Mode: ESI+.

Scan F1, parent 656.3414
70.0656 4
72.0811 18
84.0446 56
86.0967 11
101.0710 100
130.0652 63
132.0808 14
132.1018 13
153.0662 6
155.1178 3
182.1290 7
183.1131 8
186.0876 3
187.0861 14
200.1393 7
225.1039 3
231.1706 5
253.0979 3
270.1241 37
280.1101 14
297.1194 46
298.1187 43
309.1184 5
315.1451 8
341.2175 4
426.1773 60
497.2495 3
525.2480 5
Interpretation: Likely formula C32H45N7O8 ([M+H]+, ion C32H46N7O8+). (p = 0.97). It comes off at 7.9 min.
Chance of each structure for C32H45N7O8 [M+H]+: 0.17 CC(C)CC(NC(=O)C(NC(=O)C(CCC(N)=O)NC(=O)C(Cc1c[nH]c2ccccc12)NC(=O)C1CCC(=O)N1)C(C)C)C(=O)O (in silico); 0.04 CCC(C)C(NC(=O)C(NC(=O)C(CCC(N)=O)NC(=O)C(Cc1c[nH]c2ccccc12)NC(=O)C1CCC(=O)N1)C(C)C)C(=O)O (in silico); 0.79 something else
Fragment ions: 426.1773: C21H24N5O5+; 298.1187: C16H16N3O3+; 297.1194: C12H17N4O5+; 280.1101: C18H16O3+•; 270.1241: C15H16N3O2+; 231.1706: C11H23N2O3+; 200.1393: C9H18N3O2+; 187.0861: C11H11N2O+; 183.1131: C9H15N2O2+; 182.1290: C9H16N3O+; 153.0662: C7H9N2O2+; 132.1018: C6H14NO2+; 132.0808: C9H10N+; 130.0652: C9H8N+; 101.0710: C4H9N2O+; 86.0967: C5H12N+; 84.0446: C4H6NO+; 72.0811: C4H10N+; 70.0656: C4H8N+

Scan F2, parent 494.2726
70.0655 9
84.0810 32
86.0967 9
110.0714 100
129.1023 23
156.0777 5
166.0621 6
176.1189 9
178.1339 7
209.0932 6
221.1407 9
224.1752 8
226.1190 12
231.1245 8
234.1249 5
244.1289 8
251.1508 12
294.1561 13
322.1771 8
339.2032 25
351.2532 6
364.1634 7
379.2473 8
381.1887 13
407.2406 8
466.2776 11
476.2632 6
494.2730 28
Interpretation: Likely formula C22H35N7O6 ([M+H]+, ion C22H36N7O6+). (p = 0.94). It comes off at 3.9 min.
Fragment ions: 494.2730: precursor; 476.2632: C22H34N7O5+ (loss of H2O); 466.2776: C21H36N7O5+ (loss of CO); 407.2406: C19H31N6O4+ (loss of C3H5NO2); 381.1887: C16H25N6O5+; 339.2032: C16H27N4O4+; 322.1771: C16H24N3O4+; 294.1561: C13H20N5O3+; 251.1508: C12H19N4O2+; 244.1289: C10H18N3O4+; 231.1245: C12H15N4O+; 226.1190: C10H16N3O3+; 224.1752: C12H22N3O+; 209.0932: C10H13N2O3+; 178.1339: C10H16N3+; 176.1189: C10H14N3+; 166.0621: C7H8N3O2+; 156.0777: C6H10N3O2+; 129.1023: C6H13N2O+; 110.0714: C5H8N3+; 86.0967: C5H12N+; 84.0810: C5H10N+; 70.0655: C4H8N+

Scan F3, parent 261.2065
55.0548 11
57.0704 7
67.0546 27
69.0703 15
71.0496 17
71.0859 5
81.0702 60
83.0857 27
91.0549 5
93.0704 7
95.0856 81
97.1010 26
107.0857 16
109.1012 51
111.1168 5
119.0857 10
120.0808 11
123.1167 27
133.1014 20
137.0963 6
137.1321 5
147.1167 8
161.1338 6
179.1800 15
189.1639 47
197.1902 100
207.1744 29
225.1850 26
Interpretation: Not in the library, but it fragments like Brassylic acid (O=C(O)CCCCCCCCCCCC(=O)O) offset by +16.0313 = +CH4. Formula C14H28O4, [M+H]+. The scaffold is a hypothesis. It comes off at 10.2 min.
Fragment ions: 225.1850: C14H25O2+ (loss of 2 H2O); 207.1744: C14H23O+ (loss of 3 H2O); 197.1902: C13H25O+ (loss of CH2O2 + H2O); 189.1639: C14H21+ (loss of H8O4); 179.1800: C13H23+ (loss of CH6O4); 147.1167: C11H15+; 137.1321: C10H17+; 123.1167: C9H15+; 111.1168: C8H15+; 109.1012: C8H13+; 107.0857: C8H11+; 97.1010: C7H13+; 95.0856: C7H11+; 93.0704: C7H9+; 91.0549: C7H7+; 83.0857: C6H11+; 81.0702: C6H9+; 71.0859: C5H11+; 71.0496: C4H7O+; 69.0703: C5H9+; 67.0546: C5H7+; 57.0704: C4H9+; 55.0548: C4H7+

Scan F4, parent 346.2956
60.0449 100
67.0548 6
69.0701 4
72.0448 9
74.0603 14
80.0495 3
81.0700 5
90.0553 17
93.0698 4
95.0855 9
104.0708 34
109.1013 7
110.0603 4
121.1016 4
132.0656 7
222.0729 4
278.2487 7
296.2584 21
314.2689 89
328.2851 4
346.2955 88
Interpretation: The ion is C19H40NO4+. Likely class: Pyrrolidines. (p = 0.99). It comes off at 9.5 min.
Fragment ions: 346.2955: precursor; 328.2851: C19H38NO3+ (loss of H2O); 314.2689: C18H36NO3+ (loss of CH4O); 296.2584: C18H34NO2+ (loss of CH6O2); 278.2487: C18H32NO+ (loss of CH8O3); 132.0656: C5H10NO3+; 110.0603: C6H8NO+; 109.1013: C8H13+; 104.0708: C4H10NO2+; 95.0855: C7H11+; 93.0698: C7H9+; 90.0553: C3H8NO2+; 81.0700: C6H9+; 74.0603: C3H8NO+; 72.0448: C3H6NO+; 69.0701: C5H9+; 67.0548: C5H7+; 60.0449: C2H6NO+

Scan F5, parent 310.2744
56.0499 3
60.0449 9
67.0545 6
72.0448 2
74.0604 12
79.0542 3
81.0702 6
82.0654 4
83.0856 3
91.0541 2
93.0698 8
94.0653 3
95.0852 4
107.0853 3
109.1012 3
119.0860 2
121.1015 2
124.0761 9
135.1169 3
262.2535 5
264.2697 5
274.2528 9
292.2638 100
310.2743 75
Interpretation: The ion is C19H36NO2+. (p = 1.00). It comes off at 9.5 min.
Fragment ions: 310.2743: precursor; 292.2638: C19H34NO+ (loss of H2O); 274.2528: C19H32N+ (loss of 2 H2O); 264.2697: C18H34N+ (loss of CH2O2); 262.2535: C18H32N+ (loss of CH4O2); 124.0761: C7H10NO+; 93.0698: C7H9+; 81.0702: C6H9+; 74.0604: C3H8NO+; 67.0545: C5H7+; 60.0449: C2H6NO+

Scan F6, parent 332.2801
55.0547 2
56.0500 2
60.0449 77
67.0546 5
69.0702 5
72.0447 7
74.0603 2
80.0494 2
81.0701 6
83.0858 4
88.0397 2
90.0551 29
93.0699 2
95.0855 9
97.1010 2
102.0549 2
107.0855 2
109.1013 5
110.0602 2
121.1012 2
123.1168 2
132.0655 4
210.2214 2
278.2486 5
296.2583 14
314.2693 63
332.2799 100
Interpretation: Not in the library, but it fragments like Cer 20:0;O3 offset by -28.0313 = -C2H4. Likely C18H37NO4, observed as [M+H]+. The formula is firmer than the structure. It comes off at 9.1 min.
Fragment ions: 332.2799: precursor; 314.2693: C18H36NO3+ (loss of H2O); 296.2583: C18H34NO2+ (loss of 2 H2O); 278.2486: C18H32NO+ (loss of 3 H2O); 132.0655: C5H10NO3+; 121.1012: C9H13+; 109.1013: C8H13+; 107.0855: C8H11+; 102.0549: C4H8NO2+; 97.1010: C7H13+; 95.0855: C7H11+; 93.0699: C7H9+; 90.0551: C3H8NO2+; 83.0858: C6H11+; 81.0701: C6H9+; 74.0603: C3H8NO+; 72.0447: C3H6NO+; 69.0702: C5H9+; 67.0546: C5H7+; 60.0449: C2H6NO+; 56.0500: C3H6N+; 55.0547: C4H7+

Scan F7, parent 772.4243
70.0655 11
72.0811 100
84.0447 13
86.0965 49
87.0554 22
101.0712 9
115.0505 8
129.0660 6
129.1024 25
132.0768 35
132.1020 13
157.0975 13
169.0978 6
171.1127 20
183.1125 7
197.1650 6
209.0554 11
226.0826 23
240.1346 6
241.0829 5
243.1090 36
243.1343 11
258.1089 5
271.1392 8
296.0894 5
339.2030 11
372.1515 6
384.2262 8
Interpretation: Likely formula C33H57N9O12 ([M+H]+, ion C33H58N9O12+). (p = 0.93). It comes off at 5.1 min.
Fragment ions: 384.2262: C18H26N9O+; 339.2030: C16H27N4O4+; 296.0894: C13H10N7O2+; 271.1392: C10H23O8+; 258.1089: C10H16N3O5+; 243.1343: C11H19N2O4+; 243.1090: C9H15N4O4+; 240.1346: C11H18N3O3+; 226.0826: C9H12N3O4+; 209.0554: C9H9N2O4+; 197.1650: C11H21N2O+; 183.1125: C9H15N2O2+; 171.1127: C8H15N2O2+; 169.0978: C8H13N2O2+; 157.0975: C7H13N2O2+; 132.1020: C6H14NO2+; 132.0768: C4H10N3O2+; 129.1024: C6H13N2O+; 129.0660: C5H9N2O2+; 115.0505: C4H7N2O2+; 101.0712: C4H9N2O+; 87.0554: C3H7N2O+; 86.0965: C5H12N+; 84.0447: C4H6NO+; 72.0811: C4H10N+; 70.0655: C4H8N+

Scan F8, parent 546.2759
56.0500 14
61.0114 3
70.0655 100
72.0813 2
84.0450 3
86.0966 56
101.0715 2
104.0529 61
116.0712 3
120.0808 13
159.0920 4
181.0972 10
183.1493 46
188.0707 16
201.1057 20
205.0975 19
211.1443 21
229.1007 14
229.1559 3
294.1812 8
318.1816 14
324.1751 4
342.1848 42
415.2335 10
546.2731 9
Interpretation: Likely formula C27H39N5O5S ([M+H]+, ion C27H40N5O5S+). (p = 1.00). It comes off at 6.5 min.
Chance of each structure for C27H39N5O5S [M+H]+: 0.08 CSCCC(N)C(=O)N1CCCC1C(=O)NC(CC(C)C)C(=O)NC(Cc1c[nH]c2ccccc12)C(=O)O (in silico); 0.06 CCC(C)C(NC(=O)C1CCCN1C(=O)C(N)CCSC)C(=O)NC(Cc1c[nH]c2ccccc12)C(=O)O (in silico); 0.86 something else
Fragment ions: 546.2731: precursor; 415.2335: C22H31N4O4+; 318.1816: C17H24N3O3+; 294.1812: C15H24N3O3+; 211.1443: C11H19N2O2+; 205.0975: C11H13N2O2+; 201.1057: C9H17N2OS+; 188.0707: C11H10NO2+; 183.1493: C10H19N2O+; 181.0972: C9H13N2O2+; 120.0808: C8H10N+; 104.0529: C4H10NS+; 86.0966: C5H12N+; 70.0655: C4H8N+; 56.0500: C3H6N+

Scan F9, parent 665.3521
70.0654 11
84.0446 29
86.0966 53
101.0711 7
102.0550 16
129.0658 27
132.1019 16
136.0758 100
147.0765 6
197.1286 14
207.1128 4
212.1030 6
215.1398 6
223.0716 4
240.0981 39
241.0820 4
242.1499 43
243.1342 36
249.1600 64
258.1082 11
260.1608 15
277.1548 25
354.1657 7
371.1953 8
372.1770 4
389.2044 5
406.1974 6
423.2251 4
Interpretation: Likely formula C31H48N6O10 ([M+H]+, ion C31H49N6O10+). Likely class: Carboxylic acids and derivatives. (p = 1.00). It comes off at 5.4 min.
Fragment ions: 406.1974: C20H28N3O6+; 389.2044: C16H29N4O7+; 354.1657: C16H24N3O6+; 277.1548: C15H21N2O3+; 260.1608: C11H22N3O4+; 258.1082: C10H16N3O5+; 249.1600: C14H21N2O2+; 243.1342: C11H19N2O4+; 242.1499: C11H20N3O3+; 241.0820: C10H13N2O5+; 240.0981: C10H14N3O4+; 215.1398: C10H19N2O3+; 212.1030: C9H14N3O3+; 197.1286: C10H17N2O2+; 147.0765: C5H11N2O3+; 136.0758: C8H10NO+; 132.1019: C6H14NO2+; 129.0658: C5H9N2O2+; 102.0550: C4H8NO2+; 101.0711: C4H9N2O+; 86.0966: C5H12N+; 84.0446: C4H6NO+; 70.0654: C4H8N+

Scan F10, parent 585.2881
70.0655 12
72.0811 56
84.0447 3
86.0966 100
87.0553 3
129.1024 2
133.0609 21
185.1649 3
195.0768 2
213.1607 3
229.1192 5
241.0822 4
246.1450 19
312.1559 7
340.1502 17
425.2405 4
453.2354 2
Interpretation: The ion is C25H41N6O10+. Another ion of the same compound would help confirm this. (p = 0.95). It comes off at 5.1 min.
Fragment ions: 340.1502: C15H22N3O6+; 312.1559: C14H22N3O5+; 246.1450: C10H20N3O4+; 133.0609: C4H9N2O3+; 86.0966: C5H12N+; 72.0811: C4H10N+; 70.0655: C4H8N+

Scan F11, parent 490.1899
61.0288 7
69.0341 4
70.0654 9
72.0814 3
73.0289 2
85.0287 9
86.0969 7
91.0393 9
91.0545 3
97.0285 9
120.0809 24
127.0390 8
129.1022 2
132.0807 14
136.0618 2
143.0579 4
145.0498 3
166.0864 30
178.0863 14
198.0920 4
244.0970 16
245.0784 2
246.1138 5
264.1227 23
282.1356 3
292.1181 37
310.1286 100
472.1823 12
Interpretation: Likely formula C21H31NO12 ([M+H]+, ion C21H32NO12+). (p = 0.99). It comes off at 1.7 min.
Chance of each structure for C21H31NO12 [M+H]+: 0.19 O=C(O)C(Cc1ccccc1)NCC1(O)OCC(O)C(OC2OC(CO)C(O)C(O)C2O)C1O; 0.05 O=C(O)C(Cc1ccccc1)NCC1(O)OC(CO)C(OC2OC(CO)C(O)C(O)C2O)C1O (in silico); 0.76 something else
Fragment ions: 472.1823: C21H30NO11+ (loss of H2O); 310.1286: C15H20NO6+; 292.1181: C15H18NO5+; 264.1227: C14H18NO4+; 244.0970: C14H14NO3+; 198.0920: C13H12NO+; 178.0863: C10H12NO2+; 166.0864: C9H12NO2+; 132.0807: C9H10N+; 127.0390: C6H7O3+; 120.0809: C8H10N+; 97.0285: C5H5O2+; 91.0393: C3H7O3+; 86.0969: C5H12N+; 85.0287: C4H5O2+; 70.0654: C4H8N+; 69.0341: C4H5O+; 61.0288: C2H5O2+

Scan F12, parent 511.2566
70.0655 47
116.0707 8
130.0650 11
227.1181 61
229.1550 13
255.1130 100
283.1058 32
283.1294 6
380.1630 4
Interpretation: Likely formula C27H34N4O6 ([M+H]+, ion C27H35N4O6+). (p = 0.95). It comes off at 8.5 min.
Fragment ions: 283.1294: C13H19N2O5+; 283.1058: C13H17NO6+•; 255.1130: C15H15N2O2+; 229.1550: C11H21N2O3+; 227.1181: C14H15N2O+; 130.0650: C9H8N+; 116.0707: C5H10NO2+; 70.0655: C4H8N+

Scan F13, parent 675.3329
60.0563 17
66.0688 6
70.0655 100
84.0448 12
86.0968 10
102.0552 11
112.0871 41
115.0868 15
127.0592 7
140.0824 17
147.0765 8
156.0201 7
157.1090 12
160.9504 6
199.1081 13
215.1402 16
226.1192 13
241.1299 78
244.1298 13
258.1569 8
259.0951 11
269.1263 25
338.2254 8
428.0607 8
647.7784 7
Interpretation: Likely formula C27H46N8O12 ([M+H]+, ion C27H47N8O12+). (p = 0.96). It comes off at 1.5 min.
Fragment ions: 269.1263: C12H13N8+; 259.0951: C13H13N3O3+•; 258.1569: C10H20N5O3+; 241.1299: C10H17N4O3+; 226.1192: C10H16N3O3+; 215.1402: C10H19N2O3+; 199.1081: C9H15N2O3+; 157.1090: C6H13N4O+; 147.0765: C5H11N2O3+; 140.0824: C6H10N3O+; 115.0868: C5H11N2O+; 112.0871: C5H10N3+; 102.0552: C4H8NO2+; 86.0968: C5H12N+; 84.0448: C4H6NO+; 70.0655: C4H8N+

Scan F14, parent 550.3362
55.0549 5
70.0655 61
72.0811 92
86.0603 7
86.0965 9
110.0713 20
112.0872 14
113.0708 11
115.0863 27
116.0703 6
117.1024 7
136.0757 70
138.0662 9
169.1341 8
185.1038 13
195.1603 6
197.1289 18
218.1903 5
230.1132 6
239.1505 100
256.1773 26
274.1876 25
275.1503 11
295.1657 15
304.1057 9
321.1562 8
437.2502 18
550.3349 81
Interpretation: Likely formula C26H43N7O6 ([M+H]+, ion C26H44N7O6+). Likely class: Polypeptides. (p = 0.99). It comes off at 3.9 min.
Chance of each structure for C26H43N7O6 [M+H]+: 0.12 CC(C)CC(NC(=O)C(Cc1ccc(O)cc1)NC(=O)C(CCCN=C(N)N)NC(=O)C(N)C(C)C)C(=O)O; 0.03 CCC(C)C(NC(=O)C(Cc1ccc(O)cc1)NC(=O)C(CCCNC(=N)N)NC(=O)C(N)C(C)C)C(=O)O (in silico); 0.85 something else
Fragment ions: 550.3349: precursor; 437.2502: C20H33N6O5+; 321.1562: C15H21N4O4+; 295.1657: C15H23N2O4+; 275.1503: C14H19N4O2+; 274.1876: C11H24N5O3+; 256.1773: C11H22N5O2+; 239.1505: C11H19N4O2+; 230.1132: C9H16N3O4+; 218.1903: C15H24N+; 197.1289: C10H17N2O2+; 195.1603: C10H19N4+; 185.1038: C7H13N4O2+; 169.1341: C9H17N2O+; 138.0662: C6H8N3O+; 136.0757: C8H10NO+; 117.1024: C5H13N2O+; 116.0703: C5H10NO2+; 115.0863: C5H11N2O+; 113.0708: C5H9N2O+; 112.0872: C5H10N3+; 110.0713: C5H8N3+; 86.0965: C5H12N+; 86.0603: C4H8NO+; 72.0811: C4H10N+; 70.0655: C4H8N+; 55.0549: C4H7+

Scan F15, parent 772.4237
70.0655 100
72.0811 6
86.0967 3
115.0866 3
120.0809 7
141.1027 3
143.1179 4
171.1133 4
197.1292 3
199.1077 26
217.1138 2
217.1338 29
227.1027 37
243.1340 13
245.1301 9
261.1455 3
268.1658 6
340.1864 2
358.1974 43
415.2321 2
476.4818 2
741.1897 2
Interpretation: The ion is C38H58N7O10+. Likely class: Carboxylic acids and derivatives. (p = 0.95). It comes off at 6.6 min.
Fragment ions: 358.1974: C16H28N3O6+; 268.1658: C13H22N3O3+; 243.1340: C11H19N2O4+; 227.1027: C10H15N2O4+; 217.1338: C13H17N2O+; 199.1077: C9H15N2O3+; 120.0809: C8H10N+; 72.0811: C4H10N+; 70.0655: C4H8N+

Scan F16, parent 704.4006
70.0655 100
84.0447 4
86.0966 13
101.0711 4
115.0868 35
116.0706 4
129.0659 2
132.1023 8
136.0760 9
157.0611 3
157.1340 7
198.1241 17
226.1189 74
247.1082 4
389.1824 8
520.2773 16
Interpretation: Likely formula C34H53N7O9 ([M+H]+, ion C34H54N7O9+). Likely class: Polypeptides. (p = 0.95). It comes off at 6.0 min.
Fragment ions: 520.2773: C25H38N5O7+; 226.1189: C10H16N3O3+; 198.1241: C9H16N3O2+; 157.1340: C8H17N2O+; 136.0760: C8H10NO+; 132.1023: C6H14NO2+; 115.0868: C5H11N2O+; 86.0966: C5H12N+; 84.0447: C4H6NO+; 70.0655: C4H8N+

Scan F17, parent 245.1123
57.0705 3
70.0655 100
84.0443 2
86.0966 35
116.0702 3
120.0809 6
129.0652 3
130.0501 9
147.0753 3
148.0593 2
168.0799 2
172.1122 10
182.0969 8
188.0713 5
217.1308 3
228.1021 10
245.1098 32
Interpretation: Likely formula C10H16N2O5 ([M+H]+, ion C10H17N2O5+). (p = 0.94). It comes off at 5.3 min.
Chance of each structure for C10H16N2O5 [M+H]+: 0.52 Prolylglutamic acid, O=C(O)CCC(NC(=O)C1CCCN1)C(=O)O; 0.48 something else
Fragment ions: 130.0501: C5H8NO3+; 120.0809: C8H10N+; 86.0966: C5H12N+; 70.0655: C4H8N+

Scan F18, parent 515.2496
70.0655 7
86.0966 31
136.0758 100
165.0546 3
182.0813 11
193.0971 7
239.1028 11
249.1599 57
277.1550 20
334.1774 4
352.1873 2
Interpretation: Likely formula C26H34N4O7 ([M+H]+, ion C26H35N4O7+). Likely class: Polypeptides. (p = 0.99). It comes off at 5.1 min.
Chance of each structure for C26H34N4O7 [M+H]+: 0.20 CC(C)CC(NC(=O)C(N)Cc1ccc(O)cc1)C(=O)NCC(=O)NC(Cc1ccc(O)cc1)C(=O)O (in silico); 0.80 something else
Fragment ions: 277.1550: C15H21N2O3+; 249.1599: C14H21N2O2+; 239.1028: C11H15N2O4+; 193.0971: C10H13N2O2+; 182.0813: C9H12NO3+; 136.0758: C8H10NO+; 86.0966: C5H12N+; 70.0655: C4H8N+

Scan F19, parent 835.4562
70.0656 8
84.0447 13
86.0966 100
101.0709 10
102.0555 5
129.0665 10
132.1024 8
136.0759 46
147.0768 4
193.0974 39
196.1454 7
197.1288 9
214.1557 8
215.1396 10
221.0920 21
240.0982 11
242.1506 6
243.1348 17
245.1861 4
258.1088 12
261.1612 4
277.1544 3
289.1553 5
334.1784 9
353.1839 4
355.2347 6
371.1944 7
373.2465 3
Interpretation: The ion is C39H63N8O12+. Likely class: Carboxylic acids and derivatives. (p = 0.95). It comes off at 6.9 min.
Fragment ions: 371.1944: C17H23N8O2+; 334.1784: C18H20N7+; 289.1553: C16H21N2O3+; 258.1088: C10H16N3O5+; 242.1506: C11H20N3O3+; 240.0982: C10H14N3O4+; 221.0920: C11H13N2O3+; 215.1396: C10H19N2O3+; 214.1557: C10H20N3O2+; 197.1288: C10H17N2O2+; 196.1454: C10H18N3O+; 193.0974: C10H13N2O2+; 136.0759: C8H10NO+; 132.1024: C6H14NO2+; 129.0665: C5H9N2O2+; 102.0555: C4H8NO2+; 101.0709: C4H9N2O+; 86.0966: C5H12N+; 84.0447: C4H6NO+; 70.0656: C4H8N+

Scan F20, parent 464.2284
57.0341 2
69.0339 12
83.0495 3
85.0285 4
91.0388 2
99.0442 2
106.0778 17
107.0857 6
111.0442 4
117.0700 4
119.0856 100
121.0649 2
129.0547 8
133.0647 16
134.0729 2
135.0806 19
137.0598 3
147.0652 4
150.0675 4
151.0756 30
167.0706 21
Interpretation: Likely formula C24H30O8 ([M+NH4]+, ion C24H34NO8+). (p = 0.92). It comes off at 9.9 min.
Chance of each structure for C24H30O8 [M+NH4]+: 0.16 COc1ccc(C2OCC3OC(c4ccc(C)c(C)c4)OC(C(O)CO)C3O2)cc1OC; 0.03 COc1ccc(C2OC3COC(c4ccc(C)c(C)c4)OC3C(C(O)CO)O2)cc1OC; 0.81 something else
Fragment ions: 167.0706: C9H11O3+; 151.0756: C9H11O2+; 135.0806: C9H11O+; 133.0647: C9H9O+; 129.0547: C6H9O3+; 119.0856: C9H11+; 117.0700: C9H9+; 111.0442: C6H7O2+; 107.0857: C8H11+; 106.0778: C8H10+•; 69.0339: C4H5O+

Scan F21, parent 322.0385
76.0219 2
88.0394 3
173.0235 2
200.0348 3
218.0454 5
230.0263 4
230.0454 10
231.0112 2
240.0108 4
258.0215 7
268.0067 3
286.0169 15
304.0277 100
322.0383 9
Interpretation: Likely formula C14H11NO6S ([M+H]+, ion C14H12NO6S+). (p = 0.86). It comes off at 8.9 min.
Fragment ions: 322.0383: precursor; 304.0277: C14H10NO5S+ (loss of H2O); 286.0169: C14H8NO4S+ (loss of 2 H2O); 258.0215: C13H8NO3S+ (loss of CH2O2 + H2O); 230.0454: C12H8NO4+ (loss of C2H4O2S); 218.0454: C11H8NO4+

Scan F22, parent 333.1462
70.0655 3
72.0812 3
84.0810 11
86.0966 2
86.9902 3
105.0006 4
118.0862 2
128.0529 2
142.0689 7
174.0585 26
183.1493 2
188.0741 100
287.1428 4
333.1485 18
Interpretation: No confident match or formula. It comes off at 7.7 min.

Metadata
Source: Bacteroides thetaiotaomicron
Instrument: Q Exactive
Treatment: Cheese extract
Time: 0 h
Medium: PSB
Strain: VPI-5482
Method: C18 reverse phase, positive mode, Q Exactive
Extract: C18 SPE, methanol-water (1:1)
Title: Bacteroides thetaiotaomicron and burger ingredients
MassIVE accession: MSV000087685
